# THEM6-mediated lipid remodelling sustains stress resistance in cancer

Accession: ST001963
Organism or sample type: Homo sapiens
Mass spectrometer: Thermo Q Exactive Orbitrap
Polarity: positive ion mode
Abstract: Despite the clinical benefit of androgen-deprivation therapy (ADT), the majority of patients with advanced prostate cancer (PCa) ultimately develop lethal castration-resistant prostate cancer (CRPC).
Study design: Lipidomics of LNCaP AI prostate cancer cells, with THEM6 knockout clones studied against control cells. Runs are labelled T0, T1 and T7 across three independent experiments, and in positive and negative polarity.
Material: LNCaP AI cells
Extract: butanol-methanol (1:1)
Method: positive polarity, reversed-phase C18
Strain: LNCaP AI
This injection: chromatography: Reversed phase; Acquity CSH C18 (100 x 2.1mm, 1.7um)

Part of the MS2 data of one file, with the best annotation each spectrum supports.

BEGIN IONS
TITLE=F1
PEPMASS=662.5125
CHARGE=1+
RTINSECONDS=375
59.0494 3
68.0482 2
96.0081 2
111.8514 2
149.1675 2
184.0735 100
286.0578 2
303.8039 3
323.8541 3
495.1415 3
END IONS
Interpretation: Level 3: PC O-28:1 | C36H72NO7P | [M+H]+.

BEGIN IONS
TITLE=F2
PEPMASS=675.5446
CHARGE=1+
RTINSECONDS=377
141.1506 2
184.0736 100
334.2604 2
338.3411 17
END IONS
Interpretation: Fragment formulas: 338.3411 C22H44NO+, 184.0736 C5H15NO4P+. [M+H]+ of SM 32:1;O2, C37H75N2O6P (rule-based lipid annotation). Only the total of carbons and double bonds is known.

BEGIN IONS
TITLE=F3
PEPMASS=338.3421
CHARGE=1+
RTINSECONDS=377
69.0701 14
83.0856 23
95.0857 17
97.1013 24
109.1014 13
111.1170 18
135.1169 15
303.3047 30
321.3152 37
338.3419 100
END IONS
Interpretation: Main product ions: 321.3152 C22H41O+, 303.3047 C22H39+, 97.1013 C7H13+, 83.0856 C6H11+. FA 22:1 amide, C22H43NO, [M+H]+ (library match). Class: fatty acid amide. Co-elutes with F2, which gives this ion as a fragment: possibly formed in the source.

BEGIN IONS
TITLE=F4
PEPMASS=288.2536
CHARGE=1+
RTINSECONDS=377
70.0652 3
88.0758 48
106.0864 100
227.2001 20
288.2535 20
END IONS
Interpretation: Peaks explained: 106.0864 C4H12NO2+, 88.0758 C4H10NO+. Neutral formula C16H33NO3 ([M+H]+); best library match Lauryl diethanolamide, SMILES CCCCCCCCCCCC(=O)N(CCO)CCO. Chain isomers are possible. Belongs to Lipids and lipid-like molecules / Fatty Acyls.

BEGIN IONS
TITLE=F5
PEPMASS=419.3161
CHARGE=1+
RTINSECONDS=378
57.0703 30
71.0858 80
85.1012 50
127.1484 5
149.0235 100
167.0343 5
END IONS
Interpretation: Main product ions: 149.0235 C8H5O3+, 85.1012 C6H13+, 71.0858 C5H11+. Precursor ion composition C26H43O4+; no structure assigned.

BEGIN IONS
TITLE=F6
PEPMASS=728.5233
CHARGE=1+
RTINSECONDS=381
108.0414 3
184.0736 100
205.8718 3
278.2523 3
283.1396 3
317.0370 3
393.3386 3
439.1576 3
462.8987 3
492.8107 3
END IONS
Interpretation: Lipid: PC 32:3 (C40H74NO8P, [M+H]+).

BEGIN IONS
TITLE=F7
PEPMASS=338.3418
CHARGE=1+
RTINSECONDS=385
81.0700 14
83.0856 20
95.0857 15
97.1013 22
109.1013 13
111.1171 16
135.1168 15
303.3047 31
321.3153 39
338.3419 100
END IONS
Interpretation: Assigned ions: 321.3153 C22H41O+, 303.3047 C22H39+, 97.1013 C7H13+. Lipid FA 22:1 amide (C22H43NO, [M+H]+), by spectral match. The chain is known only by its carbons and double bonds. Belongs to fatty acid amide.

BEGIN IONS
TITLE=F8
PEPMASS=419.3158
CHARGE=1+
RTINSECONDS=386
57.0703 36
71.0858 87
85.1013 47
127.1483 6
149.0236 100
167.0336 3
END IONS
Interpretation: Fragments: 149.0236 C8H5O3+, 127.1483 C9H19+, 85.1013 C6H13+, 71.0858 C5H11+, 57.0703 C4H9+. Precursor ion composition C26H43O4+; no structure assigned.
